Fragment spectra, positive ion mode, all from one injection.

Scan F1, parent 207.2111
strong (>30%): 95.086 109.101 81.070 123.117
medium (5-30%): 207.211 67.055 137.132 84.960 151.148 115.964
Fragment formulas: 109.101 C8H13+, 95.086 C7H11+, 81.070 C6H9+. Composition C15H27+; not identified further. Confidence 1.00. tR 6.3 min.

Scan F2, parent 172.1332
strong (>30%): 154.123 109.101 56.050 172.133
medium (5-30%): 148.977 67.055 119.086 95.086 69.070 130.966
Fragments: 154.123 C9H16NO+, 109.101 C8H13+, 67.055 C5H7+. [M+H]+ of C9H17NO2. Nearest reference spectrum gabapentin, NCC1(CC(=O)O)CCCCC1; the fit is partial, so an isomer is as likely. Class: Organic acids and derivatives > Carboxylic acids and derivatives. tR 2.6 min.

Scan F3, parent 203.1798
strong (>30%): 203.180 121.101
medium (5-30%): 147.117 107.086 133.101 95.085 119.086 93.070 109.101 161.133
Fragments: 147.117 C11H15+, 133.101 C10H13+, 121.101 C9H13+, 107.086 C8H11+. Composition C15H23+; not identified further. Confidence 1.00. tR 5.9 min.

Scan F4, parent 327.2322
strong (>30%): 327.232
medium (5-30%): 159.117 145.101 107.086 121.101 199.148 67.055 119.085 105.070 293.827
Fragment formulas: 199.148 C15H19+, 159.117 C12H15+, 145.101 C11H13+, 121.101 C9H13+, 107.086 C8H11+, 67.055 C5H7+. Composition C22H31O2+; not identified further. Confidence 0.99. tR 6.5 min.

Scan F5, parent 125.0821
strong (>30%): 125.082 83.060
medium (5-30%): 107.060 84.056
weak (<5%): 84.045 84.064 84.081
Fragment formulas: 84.056 C3H6N3+, 83.060 C4H7N2+. Ion C5H9N4+, likely [M+H]+ of C5H8N4; structure open. Confidence 0.94. tR 11.8 min.
Ranked candidates for C5H8N4 [M+H]+: 4,6-dimethyl-1,3,5-triazin-2-amine, Cc1nc(C)nc(N)n1, p=0.11 | something else, p=0.89

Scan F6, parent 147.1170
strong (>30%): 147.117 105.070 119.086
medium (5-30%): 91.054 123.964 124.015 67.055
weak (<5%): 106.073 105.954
Main product ions: 119.086 C9H11+, 105.070 C8H9+, 91.054 C7H7+, 67.055 C5H7+. Composition C11H15+; not identified further. Confidence 1.00. tR 4.2 min.

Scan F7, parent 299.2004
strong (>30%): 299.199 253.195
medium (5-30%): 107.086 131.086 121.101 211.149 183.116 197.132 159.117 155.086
Peaks explained: 253.195 C19H25+, 131.086 C10H11+, 107.086 C8H11+. Composition C20H27O2+; not identified further. Confidence 1.00. tR 4.6 min.

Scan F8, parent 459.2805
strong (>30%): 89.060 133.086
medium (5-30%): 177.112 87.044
Fragment formulas: 133.086 C6H13O3+, 89.060 C4H9O2+. C20H42O11, seen as [M+H]+; assigned to decaethylene glycol, OCCOCCOCCOCCOCCOCCOCCOCCOCCOCCO. Likely class: Organooxygen compounds. Confidence 0.91. tR 2.7 min.
Ranked candidates for C20H42O11 [M+H]+: decaethylene glycol, OCCOCCOCCOCCOCCOCCOCCOCCOCCOCCO, p=0.91 | something else, p=0.09

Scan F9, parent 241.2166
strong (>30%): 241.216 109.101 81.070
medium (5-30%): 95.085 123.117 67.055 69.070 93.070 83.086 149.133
Assigned ions: 123.117 C9H15+, 109.101 C8H13+, 95.085 C7H11+, 81.070 C6H9+. Composition C15H29O2+; not identified further. Confidence 0.99. tR 6.3 min.

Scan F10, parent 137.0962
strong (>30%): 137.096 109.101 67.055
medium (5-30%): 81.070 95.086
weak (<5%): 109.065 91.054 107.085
Fragment formulas: 109.101 C8H13+, 67.055 C5H7+. Composition C9H13O+; not identified further. Confidence 1.00. tR 2.9 min.

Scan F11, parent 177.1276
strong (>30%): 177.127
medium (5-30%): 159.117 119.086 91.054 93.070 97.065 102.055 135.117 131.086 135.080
Assigned ions: 159.117 C12H15+, 119.086 C9H11+, 93.070 C7H9+, 91.054 C7H7+. Composition C12H17O+; not identified further. Confidence 1.00. tR 4.1 min.

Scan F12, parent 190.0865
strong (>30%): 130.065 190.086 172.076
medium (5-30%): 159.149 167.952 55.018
Main product ions: 172.076 C11H10NO+, 130.065 C9H8N+, 55.018 C3H3O+. Ion C11H12NO2+, likely [M+H]+ of C11H11NO2; structure open. Likely class: Indoles and derivatives. Confidence 0.98. tR 3.8 min.
Ranked candidates for C11H11NO2 [M+H]+: Indole-3-propionic acid, O=C(O)CCc1c[nH]c2ccccc12, p=0.44 | 2-hydroxy-3-(1H-indol-3-yl)propanal, O=CC(O)Cc1c[nH]c2ccccc12, p=0.03 | something else, p=0.53

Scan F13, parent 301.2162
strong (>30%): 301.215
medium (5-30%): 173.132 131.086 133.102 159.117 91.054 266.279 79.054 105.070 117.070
Fragment formulas: 173.132 C13H17+, 159.117 C12H15+, 133.102 C10H13+, 131.086 C10H11+, 91.054 C7H7+, 79.054 C6H7+. Composition C20H29O2+; not identified further. Confidence 0.99. tR 6.2 min.

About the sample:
Sample origin: Mus musculus
Instrument: Q Exactive
Preparation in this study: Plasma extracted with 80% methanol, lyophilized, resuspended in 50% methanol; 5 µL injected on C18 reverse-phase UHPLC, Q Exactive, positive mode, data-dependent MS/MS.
Setting: chronic disruption of rhythms
Treatment: heat-killed Mycobacterium vaccae immunization
Material: blood plasma
Method: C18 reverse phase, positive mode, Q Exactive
Latitude and longitude as deposited: 40.10 N, 107.25 W
Social defeat: yes
Strain: C57BL/6N
Time: day 64
Data set: ONR Primary - plasma
MassIVE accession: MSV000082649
